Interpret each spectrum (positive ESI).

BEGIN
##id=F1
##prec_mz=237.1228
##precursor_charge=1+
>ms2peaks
71.049 / 1.3; 86.096 / 1.9; 112.991 / 2.8; 120.081 / 68.2 [C8H10N+]; 125.961 / 1.1; 131.002 / 7.4; 149.012 / 6.2; 149.060 / 1.3;
149.961 / 2.4; 151.977 / 2.3; 163.977 / 3.3; 166.086 / 100.0 [C9H12NO2+]; 172.977 / 1.3; 173.077 / 1.2; 175.997 / 1.1; 177.992 / 16.4;
191.118 / 4.3 [C11H15N2O+]; 237.124 / 2.2 [C12H17N2O3+ (precursor)]
END
Ion C12H17N2O3+, likely [M+H]+ of C12H16N2O3; structure open. Likely class: Carboxylic acids and derivatives. Estimated probability 0.97. RT 2.7 min.
Candidates for C12H16N2O3 [M+H]+, with the chance of each: Ala-phe, CC(N)C(=O)NC(Cc1ccccc1)C(=O)O, p=0.30; none of these, p=0.70

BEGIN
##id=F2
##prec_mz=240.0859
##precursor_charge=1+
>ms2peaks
71.049 / 25.6 [C4H7O+]; 84.960 / 8.1; 89.060 / 9.7 [C4H9O2+]; 99.044 / 33.2 [C5H7O2+]; 117.055 / 6.0 [C5H9O3+]; 124.039 / 47.4 [C6H6NO2+]; 138.055 / 5.1 [C7H8NO2+]; 152.071 / 7.4 [C8H10NO2+];
176.071 / 4.7 [C10H10NO2+]; 178.086 / 13.3 [C10H12NO2+]; 180.066 / 9.0 [C9H10NO3+]; 192.065 / 13.6 [C10H10NO3+]; 194.081 / 6.3 [C10H12NO3+]; 196.097 / 29.9 [C10H14NO3+]; 210.076 / 6.9 [C10H12NO4+]; 217.049 / 14.1;
222.076 / 28.6 [C11H12NO4+]; 240.086 / 100.0 [C11H14NO5+ (precursor)]
END
Ion formula C11H14NO5+; adduct and structure open. Estimated probability 0.98. RT 2.9 min.

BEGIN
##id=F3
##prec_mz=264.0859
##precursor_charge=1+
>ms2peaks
70.065 / 4.9 [C4H8N+]; 81.034 / 3.0 [C5H5O+]; 104.053 / 3.3; 116.071 / 45.4 [C5H10NO2+]; 117.074 / 3.7; 120.081 / 33.6 [C8H10N+]; 121.084 / 4.6; 148.039 / 6.1 [C8H6NO2+];
149.012 / 2.6; 155.071 / 2.4 [C8H11O3+]; 162.055 / 4.8 [C9H8NO2+]; 179.015 / 2.4; 200.070 / 3.4 [C12H10NO2+]; 204.065 / 23.4 [C11H10NO3+]; 218.081 / 12.1 [C12H12NO3+]; 222.076 / 17.9 [C11H12NO4+];
246.076 / 22.0 [C13H12NO4+]; 264.086 / 100.0 [C13H14NO5+ (precursor)]
END
Ion formula C13H14NO5+; adduct and structure open. Estimated probability 1.00. RT 2.9 min.

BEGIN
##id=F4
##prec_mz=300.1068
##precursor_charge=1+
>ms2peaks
70.065 / 1.9; 86.096 / 4.9 [C5H12N+]; 116.071 / 7.7 [C5H10NO2+]; 157.134 / 4.3; 162.056 / 1.1; 164.071 / 1.0; 178.087 / 1.0; 204.065 / 6.9 [C11H10NO3+];
218.082 / 4.9 [C12H12NO3+]; 222.075 / 10.6 [C11H12NO4+]; 240.086 / 37.6 [C11H14NO5+]; 244.038 / 1.7; 246.076 / 19.9 [C13H12NO4+]; 264.086 / 100.0 [C13H14NO5+]
END
Ion C13H18NO7+, likely [M+H]+ of C13H17NO7; structure open. Estimated probability 0.86. RT 2.9 min.

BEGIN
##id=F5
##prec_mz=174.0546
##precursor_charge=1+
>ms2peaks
95.086 / 1.2; 112.028 / 3.3; 128.049 / 1.9; 139.075 / 1.2; 146.060 / 92.9 [C9H8NO+]; 150.014 / 1.5; 156.102 / 28.9; 174.055 / 100.0 [C10H8NO2+ (precursor)]
END
Ion C10H8NO2+, likely [M+H]+ of C10H7NO2; structure open. Estimated probability 0.97. RT 2.9 min.
Candidates for C10H7NO2 [M+H]+, with the chance of each: 2-quinolinecarboxylic acid, O=C(O)c1ccc2ccccc2n1, p=0.48; none of these, p=0.52

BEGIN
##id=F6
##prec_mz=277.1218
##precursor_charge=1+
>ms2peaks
95.086 / 1.9; 104.053 / 1.9; 123.023 / 1.9; 135.023 / 13.0; 149.012 / 1.9; 153.034 / 9.2; 193.076 / 12.5; 203.084 / 12.4;
215.086 / 7.7 [C17H11+]; 219.081 / 6.4 [C16H11O+]; 221.096 / 100.0 [C16H13O+]; 233.096 / 33.4 [C17H13O+]; 235.169 / 10.4; 236.126 / 6.1; 241.102 / 7.8 [C19H13+]; 247.112 / 38.6 [C18H15O+];
259.112 / 75.1 [C19H15O+]; 277.123 / 61.2 [C19H17O2+ (precursor)]
END
Ion formula probably C19H17O2+. Estimated probability 0.56. RT 3.6 min.

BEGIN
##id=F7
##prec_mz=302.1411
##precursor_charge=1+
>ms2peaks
81.070 / 8.7 [C6H9+]; 91.054 / 8.4 [C7H7+]; 105.070 / 7.9 [C8H9+]; 107.049 / 11.7 [C7H7O+]; 119.086 / 29.3 [C9H11+]; 121.028 / 7.9 [C7H5O2+]; 129.070 / 7.3 [C10H9+]; 133.101 / 13.5 [C10H13+];
143.086 / 20.7 [C11H11+]; 147.080 / 42.0 [C10H11O+]; 150.040 / 8.3; 161.096 / 89.4 [C11H13O+]; 171.080 / 14.1 [C12H11O+]; 179.107 / 25.4 [C11H15O2+]; 189.091 / 100.0 [C12H13O2+]; 207.101 / 53.5 [C12H15O3+];
225.112 / 27.5 [C12H17O4+]; 285.115 / 12.4 [C14H21O4S+]
END
Ion C14H24NO4S+, likely [M+NH4]+ of C14H20O4S; structure open. Estimated probability 0.90. RT 3.5 min.

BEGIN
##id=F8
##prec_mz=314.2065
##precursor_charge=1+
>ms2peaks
83.060 / 0.6 [C4H7N2+]; 95.060 / 4.0 [C5H7N2+]; 110.071 / 22.7 [C5H8N3+]; 112.087 / 6.9 [C5H10N3+]; 141.128 / 1.5; 156.077 / 22.4 [C6H10N3O2+]; 162.091 / 0.7; 180.102 / 0.7;
205.133 / 0.6; 240.183 / 1.1; 253.191 / 3.7; 268.202 / 38.8 [C14H26N3O2+]; 269.184 / 2.3; 270.217 / 3.9 [C14H28N3O2+]; 277.118 / 1.5; 295.129 / 2.2;
296.132 / 1.2; 314.207 / 100.0 [C15H28N3O4+ (precursor)]
END
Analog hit: a known compound | CCCCCCCC(C)NC(Cc1cnc[nH]1)C(=O)O | [M+H]+ | delta +31.9898 | +O2. So [M+H]+ of C15H27N3O4. Likely change: two more oxygens. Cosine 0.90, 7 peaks. RT 2.7 min.

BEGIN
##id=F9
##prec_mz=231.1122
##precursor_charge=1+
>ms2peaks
72.081 / 29.7 [C4H10N+]; 84.081 / 9.2 [C5H10N+]; 131.001 / 2.7; 132.102 / 11.2; 144.081 / 100.0 [C10H10N+]; 146.096 / 24.2 [C10H12N+]; 149.013 / 10.5; 149.953 / 2.8;
156.102 / 5.0; 158.097 / 7.4 [C11H12N+]; 170.096 / 3.1; 185.107 / 11.3 [C12H13N2+]; 187.123 / 5.0 [C12H15N2+]; 201.005 / 3.1; 202.086 / 7.4 [C12H12NO2+]; 213.040 / 10.4;
214.034 / 7.8; 231.116 / 17.4
END
Ion C13H15N2O2+, likely [M+H]+ of C13H14N2O2; structure open. Estimated probability 0.93. RT 3.0 min.
Candidates for C13H14N2O2 [M+H]+, with the chance of each: CC1(C(=O)O)NCCc2c1[nH]c1ccccc21, p=0.08; CN1Cc2[nH]c3ccccc3c2CC1C(=O)O, p=0.05; Tetrahydroharman-3-carboxylic acid, CC1NC(C(=O)O)Cc2c1[nH]c1ccccc21, p=0.05; none of these, p=0.82

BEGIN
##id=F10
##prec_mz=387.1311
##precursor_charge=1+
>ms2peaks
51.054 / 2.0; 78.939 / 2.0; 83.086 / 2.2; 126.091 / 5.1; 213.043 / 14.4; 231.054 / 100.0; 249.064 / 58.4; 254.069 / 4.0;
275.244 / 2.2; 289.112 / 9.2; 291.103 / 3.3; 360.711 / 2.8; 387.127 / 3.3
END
Not annotated. RT 3.5 min.

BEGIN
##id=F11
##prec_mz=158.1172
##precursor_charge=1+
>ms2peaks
55.055 / 4.1 [C4H7+]; 56.965 / 2.1; 58.065 / 1.9 [C3H8N+]; 69.070 / 7.3 [C5H9+]; 70.065 / 0.9; 83.049 / 1.0; 95.085 / 1.4 [C7H11+]; 97.008 / 2.0;
97.065 / 29.6 [C6H9O+]; 97.101 / 8.4 [C7H13+]; 106.992 / 3.8; 112.112 / 0.9; 115.087 / 0.8; 116.090 / 1.2; 125.002 / 7.5; 135.023 / 3.7;
140.107 / 3.3 [C8H14NO+]; 158.117 / 100.0 [C8H16NO2+ (precursor)]
END
Ion formula C8H16NO2+; adduct and structure open. Estimated probability 1.00. RT 3.1 min.

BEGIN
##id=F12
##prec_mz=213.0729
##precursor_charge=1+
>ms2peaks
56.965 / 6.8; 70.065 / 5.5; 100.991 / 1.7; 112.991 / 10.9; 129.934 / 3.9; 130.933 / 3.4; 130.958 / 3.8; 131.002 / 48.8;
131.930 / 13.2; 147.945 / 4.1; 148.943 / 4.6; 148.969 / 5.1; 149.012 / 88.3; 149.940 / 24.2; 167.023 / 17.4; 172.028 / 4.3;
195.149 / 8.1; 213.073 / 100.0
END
Not annotated. RT 2.6 min.

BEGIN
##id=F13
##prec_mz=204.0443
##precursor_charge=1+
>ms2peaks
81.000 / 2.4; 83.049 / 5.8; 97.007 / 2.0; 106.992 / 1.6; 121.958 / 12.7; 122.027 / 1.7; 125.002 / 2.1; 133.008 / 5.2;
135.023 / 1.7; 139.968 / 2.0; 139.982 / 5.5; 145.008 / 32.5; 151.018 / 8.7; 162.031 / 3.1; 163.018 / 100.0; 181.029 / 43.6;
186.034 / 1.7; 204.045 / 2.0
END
No annotation. RT 3.2 min.

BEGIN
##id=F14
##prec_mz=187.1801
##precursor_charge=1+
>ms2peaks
57.070 / 4.3 [C4H9+]; 85.065 / 7.9 [C5H9O+]; 86.096 / 100.0 [C5H12N+]; 88.022 / 2.2; 90.948 / 2.0; 103.123 / 13.5 [C5H15N2+]; 113.060 / 2.6; 113.964 / 7.2;
114.091 / 6.1 [C6H12NO+]; 116.963 / 4.1; 131.974 / 2.2; 134.974 / 3.3; 146.060 / 5.8; 146.973 / 2.6; 163.018 / 2.1; 164.985 / 28.8;
170.154 / 56.7 [C10H20NO+]; 187.180 / 88.8 [C10H23N2O+ (precursor)]
END
Ion C10H23N2O+, likely [M+H]+ of C10H22N2O; structure open. Likely class: Carboximidic acids and derivatives. Estimated probability 0.99. RT 2.7 min.

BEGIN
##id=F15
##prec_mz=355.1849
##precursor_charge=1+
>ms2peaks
84.081 / 16.7 [C5H10N+]; 111.044 / 5.4 [C6H7O2+]; 126.055 / 14.7 [C6H8NO2+]; 126.092 / 5.8 [C7H12NO+]; 128.071 / 82.9 [C6H10NO2+]; 129.055 / 13.8 [C6H9O3+]; 140.107 / 5.1 [C8H14NO+]; 144.066 / 44.3 [C6H10NO3+];
146.081 / 100.0 [C6H12NO3+]; 156.081 / 20.4 [C11H10N+]; 180.066 / 22.8 [C9H10NO3+]; 198.076 / 17.5 [C9H12NO4+]; 210.112 / 29.2 [C11H16NO3+]; 211.108 / 5.1 [C10H15N2O3+]; 212.128 / 15.1 [C11H18NO3+]; 291.148 / 5.6;
308.900 / 12.1; 337.176 / 5.6 [C17H25N2O5+]
END
Ion C17H27N2O6+, likely [M+H]+ of C17H26N2O6; structure open. Estimated probability 0.79. RT 3.5 min.

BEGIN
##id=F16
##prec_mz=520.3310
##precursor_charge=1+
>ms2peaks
67.905 / 1.2; 70.065 / 1.5; 86.097 / 1.6; 87.044 / 10.1 [C4H7O2+]; 89.060 / 100.0 [C4H9O2+]; 131.070 / 2.0 [C6H11O3+]; 133.086 / 65.7 [C6H13O3+]; 175.097 / 1.7 [C8H15O4+];
177.112 / 9.4 [C8H17O4+]; 290.102 / 1.9; 360.141 / 1.9; 361.147 / 2.2; 447.343 / 2.0
END
[M+NH4]+ of undecaethylene glycol (C22H46O12); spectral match. OCCOCCOCCOCCOCCOCCOCCOCCOCCOCCOCCO. Belongs to Organic oxygen compounds / Organooxygen compounds. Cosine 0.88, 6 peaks. RT 3.3 min.

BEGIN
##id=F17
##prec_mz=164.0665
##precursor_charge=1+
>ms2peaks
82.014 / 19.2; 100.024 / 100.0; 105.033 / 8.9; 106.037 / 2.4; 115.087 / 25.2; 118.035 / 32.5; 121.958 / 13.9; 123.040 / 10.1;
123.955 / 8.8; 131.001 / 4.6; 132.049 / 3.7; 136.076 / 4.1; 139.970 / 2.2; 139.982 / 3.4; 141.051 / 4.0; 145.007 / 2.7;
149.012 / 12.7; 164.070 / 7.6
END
No confident match or formula. RT 3.1 min.

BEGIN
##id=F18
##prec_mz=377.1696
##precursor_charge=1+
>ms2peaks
86.096 / 3.1; 198.091 / 3.2; 244.096 / 7.7 [C14H14NO3+]; 270.112 / 35.7 [C16H16NO3+]; 288.123 / 100.0 [C16H18NO4+]; 296.128 / 1.6; 313.154 / 1.4; 314.138 / 5.0 [C18H20NO4+];
316.154 / 1.6; 323.139 / 1.3; 324.122 / 2.6; 341.149 / 21.3 [C19H21N2O4+]; 342.134 / 6.5 [C19H20NO5+]; 359.160 / 9.7 [C19H23N2O5+]; 360.145 / 1.6; 377.171 / 28.4 [C19H25N2O6+ (precursor)]
END
Ion formula probably C19H25N2O6+. Estimated probability 0.89. RT 2.8 min.

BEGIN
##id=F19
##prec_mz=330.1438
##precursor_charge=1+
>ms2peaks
76.039 / 10.7 [C2H6NO2+]; 91.054 / 11.0 [C7H7+]; 102.055 / 1.4; 105.070 / 5.5 [C8H9+]; 123.055 / 100.0 [C6H7N2O+]; 124.039 / 6.3 [C6H6NO2+]; 133.065 / 3.0; 135.055 / 2.4;
136.062 / 1.3; 151.075 / 2.4; 163.051 / 1.8; 181.061 / 24.7 [C8H9N2O3+]; 190.086 / 2.1; 208.097 / 2.5; 229.097 / 3.6; 269.060 / 3.3;
287.070 / 2.1; 313.118 / 2.2
END
Ion formula C17H20N3O4+; adduct and structure open. Estimated probability 0.96. RT 3.2 min.

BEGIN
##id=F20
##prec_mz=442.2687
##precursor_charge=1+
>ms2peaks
70.065 / 2.7; 72.081 / 36.7 [C4H10N+]; 81.907 / 1.5; 86.096 / 3.6; 107.049 / 3.1; 112.112 / 1.9; 135.833 / 1.6; 205.134 / 11.1 [C12H17N2O+];
206.118 / 100.0 [C12H16NO2+]; 220.133 / 9.4 [C13H18NO2+]; 223.144 / 2.5; 276.207 / 9.7 [C16H26N3O+]; 277.191 / 10.0 [C16H25N2O2+]; 294.218 / 7.2 [C16H28N3O2+]; 347.011 / 1.7; 425.243 / 8.6 [C25H33N2O4+];
442.268 / 26.8 [C25H36N3O4+ (precursor)]
END
Ion C25H36N3O4+, likely [M+H]+ of C25H35N3O4; structure open. Likely class: Phenols. Estimated probability 0.95. RT 3.2 min.
Candidates for C25H35N3O4 [M+H]+, with the chance of each: NCCCCN(CCCNC(=O)CCc1ccc(O)cc1)C(=O)CCc1ccc(O)cc1 (in silico), p=0.17; O=C(CCc1ccc(O)cc1)NCCCCNCCCNC(=O)CCc1ccc(O)cc1 (in silico), p=0.03; none of these, p=0.80

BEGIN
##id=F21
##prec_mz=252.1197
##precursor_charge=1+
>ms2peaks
63.923 / 0.6; 81.070 / 0.8 [C6H9+]; 84.081 / 0.9 [C5H10N+]; 86.097 / 1.3 [C5H12N+]; 95.085 / 0.6; 104.107 / 18.7 [C5H14NO+]; 132.102 / 4.5 [C6H14NO2+]; 136.062 / 4.9;
171.182 / 0.7; 171.197 / 0.6; 193.086 / 1.3 [C11H13O3+]; 206.116 / 1.2 [C10H17NNaO2+]; 235.108 / 1.5; 252.121 / 100.0 [C11H19NNaO4+ (precursor)]
END
Ion C11H19NNaO4+, likely [M+Na]+ of C11H19NO4; structure open. Likely class: Carboxylic acids and derivatives. This ion alone may not settle the call. Estimated probability 0.91. RT 2.5 min.

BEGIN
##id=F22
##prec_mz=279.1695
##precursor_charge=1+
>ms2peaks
57.070 / 1.3; 69.070 / 4.0; 78.040 / 1.1; 83.085 / 1.5; 84.081 / 10.0 [C5H10N+]; 86.096 / 100.0 [C5H12N+]; 87.044 / 1.1; 120.081 / 3.8;
139.123 / 1.4; 149.023 / 8.7 [C8H5O3+]; 153.139 / 15.5 [C9H17N2+]; 166.087 / 5.6 [C9H12NO2+]; 195.149 / 13.7 [C11H19N2O+]; 196.152 / 4.0; 215.059 / 2.4; 221.749 / 1.1;
233.071 / 1.7; 256.056 / 5.3
END
Ion C15H23N2O3+, likely [M+H]+ of C15H22N2O3; structure open. Likely class: Carboxylic acids and derivatives. Estimated probability 0.95. RT 3.2 min.
Candidates for C15H22N2O3 [M+H]+, with the chance of each: H-Ile-Phe, CCC(C)C(N)C(=O)NC(Cc1ccccc1)C(=O)O, p=0.17; H-Leu-Phe-OH, CC(C)CC(N)C(=O)NC(Cc1ccccc1)C(=O)O, p=0.06; none of these, p=0.77

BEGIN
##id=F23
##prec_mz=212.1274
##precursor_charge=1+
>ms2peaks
68.050 / 2.3; 80.049 / 1.9; 84.081 / 1.8; 129.934 / 4.0; 131.002 / 5.5; 146.974 / 18.9; 147.945 / 5.7; 147.977 / 3.5;
148.112 / 8.5 [C10H14N+]; 149.012 / 10.3; 164.984 / 5.3; 166.123 / 100.0 [C10H16NO+]; 167.023 / 2.9; 169.990 / 15.3; 170.993 / 3.4; 188.000 / 2.4;
194.118 / 56.3 [C11H16NO2+]; 212.128 / 69.1 [C11H18NO3+ (precursor)]
END
Ion formula C11H18NO3+; adduct and structure open. Likely class: Carboxylic acids and derivatives. Estimated probability 0.99. RT 2.5 min.

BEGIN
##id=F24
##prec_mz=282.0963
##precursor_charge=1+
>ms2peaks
81.033 / 1.4; 99.044 / 1.3; 124.039 / 1.8; 148.039 / 2.7; 162.055 / 2.6; 178.086 / 1.9; 192.066 / 1.1; 196.097 / 2.9;
200.070 / 1.5; 204.065 / 13.8 [C11H10NO3+]; 218.081 / 9.7 [C12H12NO3+]; 222.076 / 16.2 [C11H12NO4+]; 236.091 / 1.6; 240.086 / 46.0 [C11H14NO5+]; 246.076 / 24.6 [C13H12NO4+]; 264.086 / 100.0 [C13H14NO5+]
END
Ion C13H16NO6+, likely [M+H]+ of C13H15NO6; structure open. Estimated probability 0.87. RT 2.9 min.

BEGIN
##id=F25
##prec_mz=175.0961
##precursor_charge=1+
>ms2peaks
55.055 / 12.7 [C4H7+]; 69.070 / 12.0 [C5H9+]; 83.086 / 74.4 [C6H11+]; 92.900 / 4.3; 106.992 / 14.5; 111.080 / 40.5 [C7H11O+]; 119.085 / 4.1; 123.023 / 9.8;
125.003 / 25.8; 129.091 / 57.3 [C7H13O2+]; 133.927 / 16.0; 135.023 / 13.1; 139.075 / 58.3 [C8H11O2+]; 151.938 / 33.8; 152.071 / 38.5; 157.086 / 100.0 [C8H13O3+];
158.003 / 9.0; 175.097 / 10.6 [C8H15O4+ (precursor)]
END
Ion C8H15O4+, likely [M+H]+ of C8H14O4; structure open. Estimated probability 0.99. RT 3.5 min.

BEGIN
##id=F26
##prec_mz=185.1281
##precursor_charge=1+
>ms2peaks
55.055 / 7.7 [C4H7+]; 60.045 / 2.0; 83.085 / 20.0 [C6H11+]; 84.960 / 1.1; 126.091 / 100.0 [C7H12NO+]; 140.107 / 1.3; 143.919 / 1.3; 168.102 / 7.7 [C9H14NO2+];
185.128 / 33.7 [C9H17N2O2+ (precursor)]
END
Ion formula C9H17N2O2+; adduct and structure open. Estimated probability 0.94. RT 3.0 min.

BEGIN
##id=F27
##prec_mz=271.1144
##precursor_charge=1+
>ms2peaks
57.070 / 2.0; 70.065 / 2.2; 72.081 / 3.3; 76.033 / 1.6; 84.081 / 2.3; 86.096 / 6.1; 92.982 / 1.9; 95.085 / 2.3;
108.109 / 1.6; 115.037 / 37.4 [C3H8NaO3+]; 116.070 / 6.2; 149.012 / 7.3; 179.068 / 83.1 [C8H12NaO3+]; 228.970 / 3.1; 229.028 / 2.1; 235.026 / 3.8;
246.980 / 9.1; 271.115 / 100.0 [C11H20NaO6+ (precursor)]
END
Ion C11H20NaO6+, likely [M+Na]+ of C11H20O6; structure open. Estimated probability 0.96. RT 2.6 min.

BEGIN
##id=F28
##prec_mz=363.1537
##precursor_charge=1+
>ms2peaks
108.081 / 1.5; 124.076 / 1.5; 136.076 / 2.0; 152.071 / 17.0 [C8H10NO2+]; 158.100 / 1.8; 166.086 / 30.4 [C9H12NO2+]; 168.066 / 1.9; 182.081 / 2.5;
194.081 / 100.0 [C10H12NO3+]; 195.089 / 1.9; 196.097 / 1.5; 203.121 / 3.4; 257.128 / 1.8; 275.139 / 11.3 [C15H19N2O3+]; 303.133 / 12.0 [C16H19N2O4+]; 317.149 / 3.9;
345.145 / 4.2 [C18H21N2O5+]; 363.155 / 2.2 [C18H23N2O6+ (precursor)]
END
Ion formula probably C18H23N2O6+. Estimated probability 0.50. RT 3.4 min.

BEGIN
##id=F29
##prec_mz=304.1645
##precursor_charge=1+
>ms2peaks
55.055 / 2.5 [C4H7+]; 70.065 / 1.1 [C4H8N+]; 72.081 / 82.9 [C4H10N+ valine immonium]; 84.081 / 2.4 [C5H10N+]; 86.096 / 1.1 [C5H12N+]; 113.060 / 5.3; 127.087 / 5.5 [C6H11N2O+]; 130.066 / 2.2 [C9H8N+ indolylmethyl (quinolinium)];
132.081 / 2.0 [C9H10N+]; 146.060 / 1.5 [C9H8NO+]; 159.092 / 2.8 [C10H11N2+ tryptophan immonium]; 160.095 / 2.6; 188.071 / 100.0 [C11H10NO2+]; 205.097 / 47.4 [C11H13N2O2+]; 249.088 / 1.2
END
C16H21N3O3, seen as [M+H]+. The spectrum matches Val-trp, CC(C)C(N)C(=O)NC(Cc1c[nH]c2ccccc12)C(=O)O (MSI level 2). Belongs to Carboxylic acids and derivatives. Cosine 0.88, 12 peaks. RT 3.1 min.

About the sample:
Sample origin: Felis chaus
MS platform: Q Exactive
Material: feces
Extract: 50% methanol
Method: LC-MS/MS, Q Exactive, DDA
Title: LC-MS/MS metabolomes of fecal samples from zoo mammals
